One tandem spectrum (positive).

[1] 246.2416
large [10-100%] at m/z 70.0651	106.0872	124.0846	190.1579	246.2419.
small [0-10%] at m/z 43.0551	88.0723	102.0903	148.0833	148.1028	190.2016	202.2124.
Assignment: Assigned ions: 106.0872 C4H12NO2+, 102.0903 C5H12NO+, 70.0651 C4H8N+, 43.0551 C3H7+. Ion C14H32NO2+, likely [M+H]+ of C14H31NO2; structure open. Confidence 0.94.
Chance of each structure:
  2-[decyl(2-hydroxyethyl)amino]ethanol, CCCCCCCCCCN(CCO)CCO as [M+H]+, p=0.44
  Myristic acid, CCCCCCCCCCCCCC(=O)O as [M+NH4]+, p=0.30
  something else, p=0.26

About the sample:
Sample origin: Homo sapiens
Instrument: 6545 Q-TOF LC/MS
Study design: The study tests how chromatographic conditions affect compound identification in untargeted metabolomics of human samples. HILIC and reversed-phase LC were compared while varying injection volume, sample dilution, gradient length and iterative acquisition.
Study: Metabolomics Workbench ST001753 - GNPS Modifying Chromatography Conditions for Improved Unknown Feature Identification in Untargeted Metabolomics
